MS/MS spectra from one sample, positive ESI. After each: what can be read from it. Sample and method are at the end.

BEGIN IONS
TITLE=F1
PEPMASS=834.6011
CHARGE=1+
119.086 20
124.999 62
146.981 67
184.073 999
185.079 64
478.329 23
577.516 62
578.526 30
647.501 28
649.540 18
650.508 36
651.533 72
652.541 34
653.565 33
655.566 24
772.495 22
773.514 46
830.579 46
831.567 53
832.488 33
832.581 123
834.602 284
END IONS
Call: Likely formula C48H84NO8P ([M+H]+, ion C48H85NO8P+). Likely class: Glycerophospholipids. Elutes at 12.0 min.
Peaks:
834.602 C48H85NO8P+ precursor
577.516 C37H69O4+
184.073 C5H15NO4P+
124.999 C2H6O4P+

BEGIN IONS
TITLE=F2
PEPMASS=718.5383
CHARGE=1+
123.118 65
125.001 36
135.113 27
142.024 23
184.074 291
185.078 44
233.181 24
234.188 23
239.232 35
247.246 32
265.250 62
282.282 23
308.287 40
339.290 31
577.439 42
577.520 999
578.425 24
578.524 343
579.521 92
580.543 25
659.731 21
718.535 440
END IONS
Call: Composition C39H77NO8P+; not identified further. Likely class: Glycerophospholipids. Elutes at 12.5 min.
Peaks:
718.535 C39H77NO8P+ precursor
577.520 C37H69O4+
265.250 C18H33O+

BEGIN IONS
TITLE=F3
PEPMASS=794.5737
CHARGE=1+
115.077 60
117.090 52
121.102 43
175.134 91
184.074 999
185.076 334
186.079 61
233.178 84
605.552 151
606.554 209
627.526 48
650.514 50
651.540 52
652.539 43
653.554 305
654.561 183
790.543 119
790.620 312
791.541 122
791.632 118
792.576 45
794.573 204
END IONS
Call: Composition C45H81NO8P+; not identified further. Likely class: Glycerophospholipids. Elutes at 12.0 min.
Peaks:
794.573 C45H81NO8P+ precursor
653.554 C43H73O4+
652.539 C39H75NO4P+
605.552 C39H73O4+
184.074 C5H15NO4P+
175.134 C9H19O3+
121.102 C9H13+
117.090 C6H13O2+

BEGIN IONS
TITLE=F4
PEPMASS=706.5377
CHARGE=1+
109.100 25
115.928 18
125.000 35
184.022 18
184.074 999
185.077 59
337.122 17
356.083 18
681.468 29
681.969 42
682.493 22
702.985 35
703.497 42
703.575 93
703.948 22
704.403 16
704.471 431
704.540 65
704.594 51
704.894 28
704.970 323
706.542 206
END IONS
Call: Lipid: PC 30:0 (C38H76NO8P, [M+H]+). Elutes at 12.4 min.
Peaks:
706.542 C38H77NO8P+ precursor
184.074 C5H15NO4P+

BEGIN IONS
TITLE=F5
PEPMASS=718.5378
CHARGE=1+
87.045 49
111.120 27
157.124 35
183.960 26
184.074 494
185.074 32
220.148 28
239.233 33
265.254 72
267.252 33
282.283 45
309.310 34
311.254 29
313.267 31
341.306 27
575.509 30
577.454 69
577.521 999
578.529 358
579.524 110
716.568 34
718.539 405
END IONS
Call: Composition C39H77NO8P+; not identified further. Likely class: Glycerophospholipids. Elutes at 12.5 min.
Peaks:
718.539 C39H77NO8P+ precursor
578.529 C33H73NO4P+
577.521 C37H69O4+
265.254 C18H33O+
87.045 C4H7O2+

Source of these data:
Instrument: maXis
Run type: blank
Study: CalTech murine model autism study
Accession: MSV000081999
